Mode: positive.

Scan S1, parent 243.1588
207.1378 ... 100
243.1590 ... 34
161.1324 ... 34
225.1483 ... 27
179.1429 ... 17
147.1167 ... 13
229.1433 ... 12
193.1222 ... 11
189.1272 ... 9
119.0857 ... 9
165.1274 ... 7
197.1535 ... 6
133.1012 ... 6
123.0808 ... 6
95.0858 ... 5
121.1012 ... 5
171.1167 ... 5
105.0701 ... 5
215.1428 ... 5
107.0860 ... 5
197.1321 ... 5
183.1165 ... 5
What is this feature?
Composition C13H23O4+; not identified further. RT = 8.7 min.
Peak assignments: 95.0858 C7H11+ (C6H12O4 lost); 105.0701 C8H9+ (C5H14O4 lost); 107.0860 C8H11+ (C5H12O4 lost); 119.0857 C9H11+ (C4H12O4 lost); 121.1012 C9H13+ (C4H10O4 lost); 123.0808 C8H11O+ (C5H12O3 lost); 133.1012 C10H13+ (C3H10O4 lost); 147.1167 C11H15+ (C2H8O4 lost); 161.1324 C12H17+ (CH6O4 lost); 165.1274 C11H17O+ (C2H6O3 lost); 171.1167 C13H15+ (H8O4 lost); 179.1429 C12H19O+ (CH2O2 + H2O lost); 189.1272 C13H17O+ (3 H2O lost); 193.1222 C12H17O2+ (CH6O2 lost); 197.1535 C12H21O2+ (CH2O2 lost); 207.1378 C13H19O2+ (2 H2O lost); 225.1483 C13H21O3+ (H2O lost); 229.1433 C12H21O4+ (CH2 lost); 243.1590 C13H23O4+ (precursor)

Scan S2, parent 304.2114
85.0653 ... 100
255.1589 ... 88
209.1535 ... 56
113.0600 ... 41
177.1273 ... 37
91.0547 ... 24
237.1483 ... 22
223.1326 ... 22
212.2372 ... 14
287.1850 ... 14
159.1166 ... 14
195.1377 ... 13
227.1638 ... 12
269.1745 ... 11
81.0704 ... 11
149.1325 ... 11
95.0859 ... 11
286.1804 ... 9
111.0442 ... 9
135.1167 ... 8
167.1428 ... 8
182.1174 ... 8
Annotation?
Composition C15H30NO5+; not identified further. RT = 8.7 min.
Peak assignments: 81.0704 C6H9+; 85.0653 C5H9O+; 91.0547 C7H7+; 95.0859 C7H11+; 111.0442 C6H7O2+ (C9H23NO3 lost); 113.0600 C6H9O2+ (C9H21NO3 lost); 135.1167 C10H15+ (C5H15NO5 lost); 149.1325 C11H17+ (C4H13NO5 lost); 159.1166 C12H15+ (C3H15NO5 lost); 167.1428 C11H19O+ (C4H11NO4 lost); 177.1273 C12H17O+ (C3H13NO4 lost); 195.1377 C12H19O2+ (C3H11NO3 lost); 209.1535 C13H21O2+ (C2H9NO3 lost); 223.1326 C13H19O3+ (C2H11NO2 lost); 227.1638 C13H23O3+ (C2H7NO2 lost); 237.1483 C14H21O3+ (CH9NO2 lost); 255.1589 C14H23O4+ (CH7NO lost); 269.1745 C15H25O4+ (H2O + NH3 lost); 287.1850 C15H27O5+ (NH3 lost)

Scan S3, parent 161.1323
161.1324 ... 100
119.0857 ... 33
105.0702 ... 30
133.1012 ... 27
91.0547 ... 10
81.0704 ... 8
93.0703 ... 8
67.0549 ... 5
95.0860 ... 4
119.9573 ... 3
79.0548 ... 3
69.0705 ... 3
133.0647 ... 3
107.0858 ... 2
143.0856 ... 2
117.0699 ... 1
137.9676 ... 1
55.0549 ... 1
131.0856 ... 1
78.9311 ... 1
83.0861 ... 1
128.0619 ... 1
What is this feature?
Composition C12H17+; not identified further. RT = 8.7 min.
Peak assignments: 67.0549 C5H7+ (C7H10 lost); 69.0705 C5H9+ (C7H8 lost); 79.0548 C6H7+ (C6H10 lost); 81.0704 C6H9+ (C6H8 lost); 91.0547 C7H7+ (C5H10 lost); 93.0703 C7H9+ (C5H8 lost); 95.0860 C7H11+ (C5H6 lost); 105.0702 C8H9+ (C4H8 lost); 107.0858 C8H11+ (C4H6 lost); 119.0857 C9H11+ (C3H6 lost); 133.1012 C10H13+ (C2H4 lost); 161.1324 C12H17+ (precursor)

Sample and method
Source given for the study: Synechococcus and Environmental
Mass spectrometer: Q-Exactive HF
Preparation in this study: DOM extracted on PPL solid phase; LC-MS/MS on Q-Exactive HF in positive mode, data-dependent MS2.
Method: Q-Exactive HF, positive mode, MS2
Project: InterLab DOM Comparison Lab 8 - Raw and mzML files
